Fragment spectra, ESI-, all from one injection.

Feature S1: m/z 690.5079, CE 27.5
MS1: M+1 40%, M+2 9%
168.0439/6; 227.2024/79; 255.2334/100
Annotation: The ion is C37H73NO8P-. Elutes at 8.6 min.
Annotated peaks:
255.2334 = C16H31O2-
227.2024 = C14H27O2-
168.0439 = C4H11NO4P-

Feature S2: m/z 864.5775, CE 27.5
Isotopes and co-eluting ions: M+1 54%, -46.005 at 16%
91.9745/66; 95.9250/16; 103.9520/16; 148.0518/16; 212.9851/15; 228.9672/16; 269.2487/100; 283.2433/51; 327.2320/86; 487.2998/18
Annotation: The ion is C48H83NO10P-. Elutes at 9.0 min.
Annotated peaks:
487.2998 = C29H44O4P-
283.2433 = C21H31-
269.2487 = C17H33O2-

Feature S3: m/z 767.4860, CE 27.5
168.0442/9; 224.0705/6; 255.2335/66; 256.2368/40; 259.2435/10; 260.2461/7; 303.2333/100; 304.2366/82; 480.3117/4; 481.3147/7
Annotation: The ion is C42H72O10P-. Elutes at 8.9 min.
Annotated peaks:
303.2333 = C20H31O2-
259.2435 = C19H31-
255.2335 = C16H31O2-

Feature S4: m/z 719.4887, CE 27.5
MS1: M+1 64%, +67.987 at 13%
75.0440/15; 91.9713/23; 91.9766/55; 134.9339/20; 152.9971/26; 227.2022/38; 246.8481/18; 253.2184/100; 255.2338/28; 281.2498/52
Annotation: [M-H]- of PG 32:1, C38H73O10P (rule-based lipid annotation). Elutes at 8.2 min.
Annotated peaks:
281.2498 = C18H33O2-
255.2338 = C16H31O2-
253.2184 = C16H29O2-
227.2022 = C14H27O2-
152.9971 = C3H6O5P-
75.0440 = C3H7O2-

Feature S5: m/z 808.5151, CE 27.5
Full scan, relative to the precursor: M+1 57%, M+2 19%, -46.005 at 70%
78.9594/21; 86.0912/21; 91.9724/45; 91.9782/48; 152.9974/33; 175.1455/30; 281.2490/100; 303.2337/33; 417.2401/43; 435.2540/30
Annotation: The ion is C44H75NO10P-. Likely class: Glycerophospholipids. Elutes at 8.3 min.
Annotated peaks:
303.2337 = C20H31O2-
281.2490 = C18H33O2-
152.9974 = C3H6O5P-
78.9594 = O3P-

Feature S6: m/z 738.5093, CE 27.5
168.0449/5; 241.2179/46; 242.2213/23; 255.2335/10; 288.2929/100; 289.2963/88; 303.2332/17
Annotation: Ion C41H73NO8P-, likely [M-H]- of C41H74NO8P; structure open. Likely class: Glycerophospholipids. Elutes at 9.5 min.
Annotated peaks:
303.2332 = C20H31O2-
288.2929 = C17H38NO2-
255.2335 = C16H31O2-
241.2179 = C15H29O2-

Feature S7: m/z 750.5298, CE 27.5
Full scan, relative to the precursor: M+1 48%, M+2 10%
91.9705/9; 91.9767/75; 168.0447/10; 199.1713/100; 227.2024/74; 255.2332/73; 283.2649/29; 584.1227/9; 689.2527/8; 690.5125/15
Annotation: PC 30:0, C38H76NO8P, [M+HCOO]-; phosphatidylcholine by its class-specific fragments. Sum composition; the individual chains are not resolved. Elutes at 8.9 min.
Annotated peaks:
690.5125 = C37H73NO8P-
283.2649 = C18H35O2-
255.2332 = C16H31O2-
227.2024 = C14H27O2-
199.1713 = C12H23O2-

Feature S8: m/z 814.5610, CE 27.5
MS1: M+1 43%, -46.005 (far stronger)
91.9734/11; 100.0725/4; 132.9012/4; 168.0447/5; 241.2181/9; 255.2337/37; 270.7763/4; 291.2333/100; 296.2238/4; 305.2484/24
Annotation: The ion is C44H81NO10P-. Likely class: Glycerophospholipids. Elutes at 9.3 min.
Annotated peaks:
305.2484 = C20H33O2-
296.2238 = C17H30NO3-
291.2333 = C19H31O2-
255.2337 = C16H31O2-
241.2181 = C15H29O2-

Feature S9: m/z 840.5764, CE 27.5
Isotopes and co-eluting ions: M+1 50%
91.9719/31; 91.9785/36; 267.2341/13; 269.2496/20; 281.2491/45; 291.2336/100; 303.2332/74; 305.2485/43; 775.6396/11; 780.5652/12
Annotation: Lipid: PC 37:4 (C45H82NO8P, [M+HCOO]-). Elutes at 9.4 min.
Annotated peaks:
305.2485 = C20H33O2-
303.2332 = C20H31O2-
291.2336 = C19H31O2-
281.2491 = C18H33O2-
269.2496 = C17H33O2-
267.2341 = C17H31O2-

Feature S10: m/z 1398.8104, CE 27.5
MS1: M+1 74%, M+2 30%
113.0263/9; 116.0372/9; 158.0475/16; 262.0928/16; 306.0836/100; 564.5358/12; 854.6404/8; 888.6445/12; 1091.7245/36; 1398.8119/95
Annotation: Ion C67H120N3O27-, likely [M-H]- of C67H121N3O27; structure open. Likely class: Sphingolipids. Elutes at 8.8 min.
Structure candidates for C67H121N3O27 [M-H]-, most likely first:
CCCCCCCCCCCCCC=CC(O)C(COC1OC(CO)C(OC2OC(CO)C(OC3OC(CO)C(O)C(O)C3NC(C)=O)C(OC3(C(=O)O)CC(O)C(NC(=O)CO)C(C(O)C(O)CO)O3)C2O)C(O)C1O)NC(=O)CCCCCCCCCCCCCCCCC, p=0.50
GM2 t18:0/18:1, CCCCCCCCC=CCCCCCCCC(=O)NC(COC1OC(CO)C(OC2OC(CO)C(OC3OC(CO)C(O)C(O)C3NC(C)=O)C(OC3(C(=O)O)CC(O)C(NC(C)=O)C(C(O)C(O)CO)O3)C2O)C(O)C1O)C(O)C(O)CCCCCCCCCCCCCC, p=0.04
other, p=0.46
Annotated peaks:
1398.8119 = C67H120N3O27- (precursor)
306.0836 = C11H16NO9-
262.0928 = C10H16NO7-
158.0475 = C6H8NO4-
116.0372 = C4H6NO3-
113.0263 = C5H5O3-

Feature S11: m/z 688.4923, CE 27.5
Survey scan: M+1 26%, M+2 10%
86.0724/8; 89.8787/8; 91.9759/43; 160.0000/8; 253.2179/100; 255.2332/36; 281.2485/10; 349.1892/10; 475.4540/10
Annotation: Lipid PE 32:1 (C37H72NO8P, [M-H]-); chains and positions are not fixed. Elutes at 9.3 min.
Annotated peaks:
475.4540 = C32H59O2-
281.2485 = C18H33O2-
255.2332 = C16H31O2-
253.2179 = C16H29O2-

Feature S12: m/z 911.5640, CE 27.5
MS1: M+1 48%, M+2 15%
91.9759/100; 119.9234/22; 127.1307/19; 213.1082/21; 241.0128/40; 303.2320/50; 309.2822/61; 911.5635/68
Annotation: phosphatidylinositol; PI 20:1_20:4; C49H85O13P; [M-H]-. Double-bond positions are not determined. Elutes at 9.7 min.
Annotated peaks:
911.5635 = C49H84O13P- (precursor)
309.2822 = C20H37O2-
303.2320 = C20H31O2-

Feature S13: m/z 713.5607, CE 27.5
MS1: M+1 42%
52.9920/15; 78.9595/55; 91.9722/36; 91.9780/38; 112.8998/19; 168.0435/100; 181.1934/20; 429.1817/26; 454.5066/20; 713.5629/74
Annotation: The ion is C40H78N2O6P-. Another ion of the same compound would help confirm this. Elutes at 8.9 min.
Annotated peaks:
713.5629 = C40H78N2O6P- (precursor)
168.0435 = C4H11NO4P-
78.9595 = O3P-

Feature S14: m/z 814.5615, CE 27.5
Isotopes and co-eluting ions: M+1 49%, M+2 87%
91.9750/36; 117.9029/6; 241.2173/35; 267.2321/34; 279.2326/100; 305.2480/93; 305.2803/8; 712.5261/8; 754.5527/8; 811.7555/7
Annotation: Ion C44H81NO10P-, likely [M+HCOO]- of C43H80NO8P; structure open. Likely class: Glycerophospholipids. Elutes at 8.8 min.
Annotated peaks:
712.5261 = C40H75NO7P-
305.2480 = C20H33O2-
279.2326 = C18H31O2-
267.2321 = C17H31O2-
241.2173 = C15H29O2-

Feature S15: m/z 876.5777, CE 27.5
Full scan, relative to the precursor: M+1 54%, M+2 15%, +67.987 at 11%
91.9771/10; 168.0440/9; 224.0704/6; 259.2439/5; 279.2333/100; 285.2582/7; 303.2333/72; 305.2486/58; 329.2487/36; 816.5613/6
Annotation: Lipid: PC 40:7 (C48H82NO8P, [M+HCOO]-). Elutes at 8.3 min.
Annotated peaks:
816.5613 = C47H79NO8P-
329.2487 = C22H33O2-
305.2486 = C20H33O2-
303.2333 = C20H31O2-
285.2582 = C21H33-
279.2333 = C18H31O2-
259.2439 = C19H31-
168.0440 = C4H11NO4P-

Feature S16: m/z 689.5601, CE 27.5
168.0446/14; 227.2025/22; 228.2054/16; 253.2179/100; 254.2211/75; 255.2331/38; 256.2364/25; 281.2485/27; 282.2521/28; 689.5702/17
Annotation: The ion is C38H78N2O6P-. Another ion of the same compound would help confirm this. Elutes at 9.2 min.
Annotated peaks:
689.5702 = C38H78N2O6P- (precursor)
281.2485 = C18H33O2-
255.2331 = C16H31O2-
253.2179 = C16H29O2-
227.2025 = C14H27O2-

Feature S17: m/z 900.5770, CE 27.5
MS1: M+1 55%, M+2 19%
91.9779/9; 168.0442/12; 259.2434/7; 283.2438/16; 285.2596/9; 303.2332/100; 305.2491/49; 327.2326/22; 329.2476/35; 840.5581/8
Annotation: Fragments are those of a phosphatidylcholine. Mass fits PC 42:9, C50H82NO8P, as [M+HCOO]-. Only the total of carbons and double bonds is known. Elutes at 8.1 min.
Annotated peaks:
840.5581 = C49H79NO8P-
329.2476 = C22H33O2-
305.2491 = C20H33O2-
303.2332 = C20H31O2-
285.2596 = C21H33-
283.2438 = C21H31-
259.2434 = C19H31-
168.0442 = C4H11NO4P-

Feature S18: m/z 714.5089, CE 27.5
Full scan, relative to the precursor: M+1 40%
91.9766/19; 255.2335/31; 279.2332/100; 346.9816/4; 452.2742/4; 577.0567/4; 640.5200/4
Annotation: Ion C39H73NO8P-, likely [M-H]- of C39H74NO8P; structure open. Likely class: Glycerophospholipids. Elutes at 9.8 min.
Annotated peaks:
279.2332 = C18H31O2-
255.2335 = C16H31O2-

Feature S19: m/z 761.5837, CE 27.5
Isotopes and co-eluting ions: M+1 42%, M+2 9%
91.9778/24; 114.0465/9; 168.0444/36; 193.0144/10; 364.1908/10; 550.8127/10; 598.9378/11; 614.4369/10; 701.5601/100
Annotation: Lipid: SM 35:1;O2 (C40H81N2O6P, [M+HCOO]-). Sum composition; the individual chains are not resolved. Elutes at 9.6 min.
Annotated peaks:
701.5601 = C39H78N2O6P-
168.0444 = C4H11NO4P-

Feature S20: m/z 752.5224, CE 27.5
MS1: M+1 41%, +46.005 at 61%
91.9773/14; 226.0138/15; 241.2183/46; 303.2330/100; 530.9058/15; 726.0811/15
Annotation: The ion is C42H75NO8P-. Likely class: Glycerophospholipids. Elutes at 8.1 min.
Structure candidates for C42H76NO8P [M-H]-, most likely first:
CCC=CCC=CCC=CCC=CCCCCCCC(=O)OC(COC(=O)CCCCCCCCCCCCCC)COP(=O)(O)OCCN(C)C, p=0.07
CCCCCC=CCC=CCC=CCC=CCCCC(=O)OCC(COP(=O)(O)OCCN(C)C)OC(=O)CCCCCCCCCCCCCC, p=0.04
other, p=0.89
Annotated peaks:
303.2330 = C20H31O2-
241.2183 = C15H29O2-

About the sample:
Organism: Mus musculus
Mass spectrometer: Thermo Q Exactive Orbitrap
Study design: Mice on different diets (control, high-fat diet, linoleic acid-enriched diet) were treated with dimethyl fumarate or vehicle in an EAE model of multiple sclerosis. Plasma lipidomics tests how diet changes the response to dimethyl fumarate.
This injection: treatment: vehicle; material: blood plasma; medium: linoleic acid-enriched diet; sample source: Plasma; diet: LA
Data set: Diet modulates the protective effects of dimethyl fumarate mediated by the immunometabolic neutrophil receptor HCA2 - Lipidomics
